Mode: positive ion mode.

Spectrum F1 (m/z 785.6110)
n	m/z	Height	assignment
1	84.0808	0.12
2	165.1023	0.04	C9H13N2O+
3	166.0864	0.03
4	183.1128	0.08	C9H15N2O2+
5	184.0735	0.09
6	201.1234	1.00	C9H17N2O3+
7	202.1275	0.05
8	283.1288	0.03	C13H19N2O5+
9	319.2339	0.55
10	320.2371	0.05
11	401.2397	0.37	C18H33N4O6+
12	402.2426	0.04
13	467.3849	0.34	C27H51N2O4+
14	468.3884	0.05
15	785.6117	0.11	C41H81N6O8+ (precursor)
Assignment: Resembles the [M+H]+ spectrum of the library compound (CCCCCCCCCCCCCC(=O)N(O)CCCCCNC(=O)CCC(=O)N(O)CCCCCNC(=O)CCC(=O)N(O)CCCCCN, m/z 729.5484); the precursor differs by +C4H8. That gives C41H80N6O8 ([M+H]+). Reads as C4H8 more (longer chain). The formula is firmer than the structure. Eluted at 699 s.

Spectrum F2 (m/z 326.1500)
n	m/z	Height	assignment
1	185.0712	0.04	C11H9N2O+ (C7H11NO2 lost)
2	213.0660	0.11	C12H9N2O2+ (C6H11NO lost)
3	280.1446	1.00	C17H18N3O+ (CH2O2 lost)
4	281.1482	0.10
5	326.1499	0.45	C18H20N3O3+ (precursor)
Assignment: C18H20N3O3+; most likely C18H19N3O3 as [M+H]+. No structure assigned. Eluted at 717 s.
Candidates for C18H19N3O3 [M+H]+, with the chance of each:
CCC(C)C(NC(=O)c1cc2c(cn1)[nH]c1ccccc12)C(=O)O, p=0.13
CCC(C)C(NC(=O)c1nccc2c1[nH]c1ccccc12)C(=O)O (in silico), p=0.06
other, p=0.81

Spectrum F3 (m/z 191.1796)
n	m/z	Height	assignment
1	69.0700	0.03
2	83.0856	0.10	C6H11+ (C8H12 lost)
3	93.0701	0.04
4	95.0856	0.03
5	107.0856	0.12	C8H11+ (C6H12 lost)
6	109.1013	0.05	C8H13+ (C6H10 lost)
7	119.0493	0.04
8	121.1013	0.23	C9H13+ (C5H10 lost)
9	128.0193	0.05
10	135.1169	1.00	C10H15+ (C4H8 lost)
11	136.1203	0.05
12	149.0235	0.23
13	149.1326	0.13	C11H17+ (C3H6 lost)
14	150.0269	0.07
15	150.0775	0.06
16	191.1795	0.97	C14H23+ (precursor)
Assignment: The ion is C14H23+. Eluted at 712 s.
Candidates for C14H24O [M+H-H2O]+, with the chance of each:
CC(C)=CC1(O)C2(C)CCC(C2)C1(C)C, p=0.08
2-methyl-4-(2,6,6-trimethylcyclohexen-1-yl)but-3-en-2-ol, CC1=C(C=CC(C)(C)O)C(C)(C)CCC1, p=0.04
1,2,3,3,5,6-hexamethylbicyclo[2.2.2]oct-5-en-2-ol, CC1=C(C)C2(C)CCC1C(C)(C)C2(C)O, p=0.03
other, p=0.85

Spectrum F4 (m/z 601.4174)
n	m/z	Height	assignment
1	84.0808	0.04	C5H10N+
2	165.1024	0.04
3	183.1129	0.03
4	201.1234	1.00	C9H17N2O3+
5	202.1269	0.05
6	219.1340	0.11	C9H19N2O4+
7	301.1394	0.07	C13H21N2O6+
8	383.2903	0.42	C21H39N2O4+
9	384.2935	0.05
Assignment: C30H57N4O8+; most likely C30H56N4O8 as [M+H]+. No structure assigned. Class: Fatty Acyls. Eluted at 679 s.
Candidates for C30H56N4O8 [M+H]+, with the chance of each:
tenacibactin H, CC(C)CCCCCCCCC(=O)N(O)CCCCCNC(=O)CCC(=O)N(O)CCCCCNC(=O)CCC(=O)O, p=0.09
CCCCCCCCCCCC(=O)N(O)CCCCCNC(=O)CCC(=O)N(O)CCCCCNC(=O)CCC(=O)O (in silico), p=0.03
other, p=0.88

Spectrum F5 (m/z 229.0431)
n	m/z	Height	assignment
1	86.0059	0.31	C3H4NS+ (C9H5NO lost)
2	144.0444	1.00	C9H6NO+ (C3H3NS lost)
3	145.0478	0.06
4	212.0655	0.04
5	229.0431	0.46	C12H9N2OS+ (precursor)
Assignment: C12H9N2OS+; most likely C12H8N2OS as [M+H]+. No structure assigned. Class: Indoles and derivatives. Eluted at 664 s.
Candidates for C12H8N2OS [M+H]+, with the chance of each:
Indothiazinone, O=C(c1nccs1)c1c[nH]c2ccccc12, p=0.30
O=C(c1cncs1)c1c[nH]c2ccccc12 (in silico), p=0.06
other, p=0.64

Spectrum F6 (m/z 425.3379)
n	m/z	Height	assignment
1	84.0807	0.19	C5H10N+
2	86.0964	0.03
3	100.0392	0.07	C4H6NO2+
4	102.0913	0.09	C5H12NO+
5	154.0862	0.07	C8H12NO2+
6	165.1022	0.09	C9H13N2O+
7	168.1017	0.03
8	183.1128	0.03
9	185.1284	0.14	C9H17N2O2+
10	201.1232	1.00	C9H17N2O3+
11	202.1267	0.06
12	203.1390	0.04	C9H19N2O3+
13	308.2944	0.10	C20H38NO+ (C4H7NO3 lost)
14	325.3208	0.03
15	326.3050	0.08	C20H40NO2+ (C4H5NO2 lost)
16	407.3268	0.13	C24H43N2O3+ (H2O lost)
Assignment: Best ion formula, uncertain: C24H45N2O4+. Eluted at 651 s.

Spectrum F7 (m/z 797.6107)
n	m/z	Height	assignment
1	84.0808	0.14
2	165.1021	0.05	C9H13N2O+
3	166.0867	0.04
4	183.1129	0.10	C9H15N2O2+
5	201.1234	1.00	C9H17N2O3+
6	202.1271	0.04
7	319.2337	0.55
8	320.2379	0.04
9	355.1425	0.03
10	401.2396	0.33	C18H33N4O6+
11	402.2438	0.04
12	454.1505	0.05
13	479.3849	0.29	C28H51N2O4+
14	480.3885	0.04
15	596.3586	0.06
16	597.3627	0.07
17	597.4929	0.04
18	678.3630	0.05
19	679.3682	0.05
20	780.4498	0.04
21	797.6038	0.10	C42H81N6O8+ (precursor)
Assignment: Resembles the [M+H]+ spectrum of a known compound (CCCCCCCCCCCCCC(=O)N(O)CCCCCNC(=O)CCC(=O)N(O)CCCCCNC(=O)CCC(=O)N(O)CCCCCN, m/z 729.5484); the precursor differs by +C5H8. Likely C42H80N6O8, observed as [M+H]+. Treat the relationship as a lead only. Eluted at 673 s.

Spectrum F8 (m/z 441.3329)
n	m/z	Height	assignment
1	84.0808	1.00	C5H10N+
2	85.0842	0.03
3	100.0393	0.08	C4H6NO2+
4	102.0914	0.17	C5H12NO+
5	119.1179	0.08	C5H15N2O+
6	138.0915	0.03
7	154.0863	0.10	C8H12NO2+
8	165.1024	0.11	C9H13N2O+
9	183.1129	0.06	C9H15N2O2+
10	201.1234	0.98	C9H17N2O3+
11	202.1270	0.10
12	219.1340	0.91	C9H19N2O4+
13	220.1375	0.04
14	324.2900	0.03
15	341.3160	0.04	C20H41N2O2+ (C4H4O3 lost)
16	423.3221	0.12	C24H43N2O4+ (H2O lost)
17	441.3328	0.10	C24H45N2O5+ (precursor)
Assignment: Precursor ion composition C24H45N2O5+; no structure assigned. Eluted at 651 s.

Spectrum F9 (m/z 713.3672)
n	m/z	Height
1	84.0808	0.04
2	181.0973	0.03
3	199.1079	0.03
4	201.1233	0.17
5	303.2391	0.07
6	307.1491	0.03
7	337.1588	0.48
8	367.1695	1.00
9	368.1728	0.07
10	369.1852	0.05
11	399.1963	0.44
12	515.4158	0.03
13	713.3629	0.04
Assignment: No annotation. Eluted at 703 s.

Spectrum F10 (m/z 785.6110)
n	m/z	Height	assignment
1	84.0807	0.16
2	102.0913	0.04
3	154.0862	0.03
4	183.1129	0.09	C9H15N2O2+
5	184.0733	0.07
6	201.1233	1.00	C9H17N2O3+
7	202.1265	0.05
8	319.2335	0.53
9	320.2368	0.04
10	361.2444	0.04
11	401.2394	0.35	C18H33N4O6+
12	402.2425	0.05
13	467.3846	0.33	C27H51N2O4+
14	468.3894	0.05
15	785.6114	0.12	C41H81N6O8+ (precursor)
Assignment: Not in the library, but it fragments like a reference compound (CCCCCCCCCCCCCC(=O)N(O)CCCCCNC(=O)CCC(=O)N(O)CCCCCNC(=O)CCC(=O)N(O)CCCCCN) offset by +56.0626 = +C4H8. That gives C41H80N6O8 ([M+H]+). Most simply C4H8 more (longer chain), position undetermined. The link is tentative. Eluted at 670 s.

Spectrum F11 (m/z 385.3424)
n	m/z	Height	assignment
1	70.0651	0.45	C4H8N+
2	84.0807	0.09	C5H10N+
3	95.0854	0.02
4	100.0392	0.02	C4H6NO2+
5	102.0913	0.05	C5H12NO+
6	112.0756	0.28	C6H10NO+
7	115.0865	0.07	C5H11N2O+
8	119.1178	0.02
9	129.1022	0.01
10	130.0862	0.17	C6H12NO2+
11	147.1127	0.04	C6H15N2O2+
12	165.1021	0.02
13	201.1232	0.22	C9H17N2O3+ (C13H28 lost)
14	267.1336	0.01
15	308.2944	0.05	C20H38NO+ (C2H7NO2 lost)
16	319.2335	0.07
17	322.3104	0.02
18	350.3052	0.01
19	367.3307	0.01
20	368.3152	0.17	C22H42NO3+ (NH3 lost)
21	369.3191	0.02
22	385.3418	1.00	C22H45N2O3+ (precursor)
Assignment: The ion is C22H45N2O3+. Eluted at 644 s.

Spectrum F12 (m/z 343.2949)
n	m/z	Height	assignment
1	84.0808	0.14	C5H10N+
2	88.0758	0.04	C4H10NO+
3	102.0914	0.09	C5H12NO+
4	119.1180	0.05	C5H15N2O+
5	240.2322	1.00	C15H30NO+ (C4H9NO2 lost)
6	241.2356	0.08
Assignment: The ion is C19H39N2O3+. Class: Carboxylic acids and derivatives. Eluted at 646 s.

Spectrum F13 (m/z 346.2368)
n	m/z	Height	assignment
1	62.0602	0.45	C2H8NO+
2	131.0855	0.26	C10H11+
3	145.1011	0.10	C11H13+
4	160.0968	1.00	C7H14NO3+ (C14H18 lost)
5	161.1001	0.04
6	187.1480	0.24	C14H19+ (C7H13NO3 lost)
7	201.1233	0.03
8	239.1793	0.05	C18H23+ (C3H9NO3 lost)
9	328.2266	0.07	C21H30NO2+ (H2O lost)
10	346.2369	0.45	C21H32NO3+ (precursor)
Assignment: Best ion formula, uncertain: C21H32NO3+. Eluted at 687 s.
Candidates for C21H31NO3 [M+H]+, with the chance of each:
CC(=O)N1CC(O)CC1COC1CCCCC(c2ccccc2)CC1, p=0.10
other, p=0.90

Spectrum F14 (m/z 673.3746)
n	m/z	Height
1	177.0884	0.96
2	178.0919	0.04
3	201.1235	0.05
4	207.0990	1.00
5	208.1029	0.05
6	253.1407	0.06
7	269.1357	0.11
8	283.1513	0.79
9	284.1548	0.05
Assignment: Unknown. Eluted at 702 s.

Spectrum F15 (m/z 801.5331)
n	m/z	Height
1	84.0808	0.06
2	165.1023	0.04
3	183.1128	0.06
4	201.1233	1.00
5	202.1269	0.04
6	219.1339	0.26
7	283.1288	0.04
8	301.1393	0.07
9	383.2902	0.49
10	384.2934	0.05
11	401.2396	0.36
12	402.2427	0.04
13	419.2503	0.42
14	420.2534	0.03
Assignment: Unassigned. Eluted at 657 s.

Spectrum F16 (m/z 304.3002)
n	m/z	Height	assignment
1	58.0654	0.01	C3H8N+
2	86.0963	0.01	C5H12N+
3	88.0756	0.01
4	91.0542	0.07	C7H7+
5	95.0854	0.01	C7H11+
6	102.0913	0.01
7	109.1011	0.01	C8H13+ (C13H25N lost)
8	121.1011	0.01	C9H13+ (C12H25N lost)
9	135.1169	0.01	C10H15+ (C11H23N lost)
10	139.1117	0.01
11	149.1324	0.01	C11H17+ (C10H21N lost)
12	151.1116	0.01
13	185.1284	0.02
14	201.1234	0.04
15	212.2373	0.06	C14H30N+ (C7H8 lost)
16	262.1436	0.01
17	263.1470	0.01
18	263.1624	0.01
19	277.0494	0.01
20	304.2997	1.00	C21H38N+ (precursor)
Assignment: The ion is C21H38N+. Class: Benzene and substituted derivatives. Eluted at 674 s.

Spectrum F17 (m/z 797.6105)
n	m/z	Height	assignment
1	84.0808	0.13
2	102.0914	0.03
3	165.1022	0.05	C9H13N2O+
4	166.0865	0.03
5	183.1131	0.07	C9H15N2O2+
6	201.1233	1.00	C9H17N2O3+
7	319.2336	0.64
8	320.2370	0.05
9	380.3533	0.03	C24H46NO2+
10	401.2394	0.37	C18H33N4O6+
11	402.2426	0.05
12	479.3847	0.33	C28H51N2O4+
13	480.3869	0.05
14	596.3583	0.06
15	597.3620	0.08
16	597.4957	0.04	C33H65N4O5+
17	678.3661	0.03
18	679.3688	0.05
19	797.6025	0.11	C42H81N6O8+ (precursor)
Assignment: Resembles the [M+H]+ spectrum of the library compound (CCCCCCCCCCCCCC(=O)N(O)CCCCCNC(=O)CCC(=O)N(O)CCCCCNC(=O)CCC(=O)N(O)CCCCCN, m/z 729.5484); the precursor differs by +C5H8. So [M+H]+ of C42H80N6O8. The formula is firmer than the structure. Eluted at 652 s.

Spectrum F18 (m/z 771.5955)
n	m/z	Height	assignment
1	84.0808	0.13
2	102.0914	0.03
3	165.1023	0.04	C9H13N2O+
4	183.1129	0.08	C9H15N2O2+
5	201.1233	1.00	C9H17N2O3+
6	202.1269	0.04
7	283.1287	0.03	C13H19N2O5+
8	319.2337	0.64
9	320.2373	0.05
10	401.2395	0.39	C18H33N4O6+
11	402.2427	0.04
12	453.3689	0.39	C26H49N2O4+
13	454.3724	0.06
14	571.4792	0.03
15	771.5948	0.14	C40H79N6O8+ (precursor)
Assignment: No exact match. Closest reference: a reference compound, CCCCCCCCCCCCCC(=O)N(O)CCCCCNC(=O)CCC(=O)N(O)CCCCCNC(=O)CCC(=O)N(O)CCCCCN ([M+H]+ 729.5484), shifted by +42.0470 (+C3H6). Likely C40H78N6O8, observed as [M+H]+. Likely change: C3H6 more (longer chain). The link is tentative. Eluted at 654 s.

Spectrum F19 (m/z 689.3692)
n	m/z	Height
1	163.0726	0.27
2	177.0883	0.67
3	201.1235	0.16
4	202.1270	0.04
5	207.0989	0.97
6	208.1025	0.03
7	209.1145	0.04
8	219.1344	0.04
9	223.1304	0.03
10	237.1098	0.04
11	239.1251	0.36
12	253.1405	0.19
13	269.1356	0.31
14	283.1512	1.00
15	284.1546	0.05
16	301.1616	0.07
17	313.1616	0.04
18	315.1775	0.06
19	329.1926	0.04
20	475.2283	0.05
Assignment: Unknown. Eluted at 673 s.

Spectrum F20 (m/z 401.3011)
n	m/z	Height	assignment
1	84.0808	1.00	C5H10N+
2	100.0393	0.07	C4H6NO2+
3	102.0914	0.16	C5H12NO+
4	119.1180	0.05	C5H15N2O+
5	154.0863	0.08	C8H12NO2+
6	165.1024	0.10	C9H13N2O+
7	183.1129	0.09	C9H15N2O2+
8	184.0970	0.03
9	201.1234	0.97	C9H17N2O3+
10	202.1272	0.05
11	219.1340	0.80	C9H19N2O4+ (C12H22O lost)
12	220.1374	0.04
13	301.2852	0.03
14	311.2945	0.08	C20H39O2+ (CH2N2O3 lost)
15	383.2901	0.09	C21H39N2O4+ (H2O lost)
16	401.3024	0.11	C21H41N2O5+ (precursor)
Assignment: Formula C21H40N2O5 ([M+H]+), rings plus double bonds: 3. No structure assigned. Eluted at 714 s.

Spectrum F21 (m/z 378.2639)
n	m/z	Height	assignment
1	62.0603	0.17	C2H8NO+
2	84.0808	0.23	C5H10N+
3	86.0600	0.08	C4H8NO+
4	102.0914	0.14	C5H12NO+
5	104.0706	0.13	C4H10NO2+
6	187.1481	0.21	C14H19+ (C8H17NO4 lost)
7	201.1233	0.59
8	229.1952	0.33	C17H25+ (C5H11NO4 lost)
9	239.1797	0.09
10	257.1899	0.56	C18H25O+ (C4H11NO3 lost)
11	271.2055	0.07	C19H27O+ (C3H9NO3 lost)
12	275.2006	0.29	C18H27O2+ (C4H9NO2 lost)
13	299.2006	0.57	C20H27O2+ (C2H9NO2 lost)
14	300.2043	0.07
15	303.2390	0.11
16	318.2427	0.20	C20H32NO2+ (C2H4O2 lost)
17	319.2328	0.09
18	332.2578	0.31	C21H34NO2+ (CH2O2 lost)
19	347.0909	0.23
20	360.2526	1.00	C22H34NO3+ (H2O lost)
21	361.2570	0.08
22	378.2639	0.59	C22H36NO4+ (precursor)
Assignment: The ion is C22H36NO4+. Eluted at 672 s.

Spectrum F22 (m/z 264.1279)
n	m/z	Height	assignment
1	196.0653	0.53	C7H10N5S+ (C5H8 lost)
2	208.0652	1.00	C8H10N5S+ (C4H8 lost)
3	209.0695	0.04
4	264.1277	0.37	C12H18N5S+ (precursor)
Assignment: C12H18N5S+; most likely C12H17N5S as [M+H]+. No structure assigned. Class: Imidazopyrimidines. Eluted at 679 s.
Candidates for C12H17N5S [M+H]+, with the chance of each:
CSc1nc(NCC=C(C)C)c2ncn(C)c2n1, p=0.50
CSc1nc(NCC=C(C)C)c2c(ncn2C)n1, p=0.09
CSc1nc(NCC=C(C)C)c2n[nH]c(C)c2n1, p=0.03
other, p=0.38

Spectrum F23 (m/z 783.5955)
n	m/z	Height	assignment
1	84.0808	0.13
2	102.0914	0.03
3	165.1023	0.04	C9H13N2O+
4	166.0863	0.03
5	183.1129	0.09	C9H15N2O2+
6	201.1234	1.00	C9H17N2O3+
7	202.1270	0.04
8	283.1288	0.03	C13H19N2O5+
9	319.2337	0.60
10	320.2370	0.04
11	401.2396	0.38	C18H33N4O6+
12	465.3692	0.39	C27H49N2O4+
13	466.3729	0.06
14	783.5948	0.13	C41H79N6O8+ (precursor)
Assignment: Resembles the [M+H]+ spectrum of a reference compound (CCCCCCCCCCCCCC(=O)N(O)CCCCCNC(=O)CCC(=O)N(O)CCCCCNC(=O)CCC(=O)N(O)CCCCCN, m/z 729.5484); the precursor differs by +C4H6. Ion C41H79N6O8+, neutral C41H78N6O8. The scaffold is a hypothesis. Eluted at 636 s.

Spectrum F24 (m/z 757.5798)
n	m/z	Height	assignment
1	84.0808	0.10	C5H10N+
2	161.1285	0.05	C7H17N2O2+
3	165.1024	0.04
4	183.1130	0.07	C9H15N2O2+
5	201.1234	1.00	C9H17N2O3+
6	202.1270	0.04
7	283.1289	0.04	C13H19N2O5+
8	319.2337	0.23	C14H31N4O4+
9	361.2442	0.22	C16H33N4O5+
10	397.3064	0.21
11	398.3097	0.03
12	401.2397	0.33	C18H33N4O6+
13	402.2431	0.04
14	439.3534	0.17	C25H47N2O4+
15	757.5804	0.06	C39H77N6O8+ (precursor)
Assignment: C39H77N6O8+; most likely C39H76N6O8 as [M+H]+. No structure assigned. Class: Fatty Acyls. Eluted at 702 s.
Candidates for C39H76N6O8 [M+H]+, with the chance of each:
CCCCCCCCCCCCCCCC(=O)N(O)CCCCCNC(=O)CCC(=O)N(O)CCCCCNC(=O)CCC(=O)N(O)CCCCCN, p=0.25
CCCCCCCCCCCCCCCCCC(=O)N(O)CCCNC(=O)CCC(=O)N(O)CCCCCNC(=O)CCC(=O)N(O)CCCCCN (in silico), p=0.03
other, p=0.72

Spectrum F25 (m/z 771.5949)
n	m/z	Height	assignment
1	84.0808	0.15
2	165.1022	0.04	C9H13N2O+
3	166.0863	0.03
4	183.1129	0.08	C9H15N2O2+
5	201.1234	1.00	C9H17N2O3+
6	202.1269	0.08
7	283.1284	0.03	C13H19N2O5+
8	319.2337	0.53
9	320.2374	0.07
10	347.2282	0.06
11	401.2397	0.36	C18H33N4O6+
12	402.2430	0.06
13	453.3690	0.35	C26H49N2O4+
14	454.3723	0.04
15	571.4789	0.03
16	771.5952	0.12	C40H79N6O8+ (precursor)
Assignment: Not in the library, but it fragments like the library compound (CCCCCCCCCCCCCC(=O)N(O)CCCCCNC(=O)CCC(=O)N(O)CCCCCNC(=O)CCC(=O)N(O)CCCCCN) offset by +42.0470 = +C3H6. That gives C40H78N6O8 ([M+H]+). Most simply C3H6 more (longer chain), position undetermined. The scaffold is a hypothesis. Eluted at 634 s.

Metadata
Organism or sample type: Micromonospora chokoriensis
MS platform: Q Exactive
Extract: Bligh and Dyer extraction, lower layer, methanol reconstituted
Method: Q Exactive
Medium: A1 agar
Project: Micromonospora DesFerrioxamines
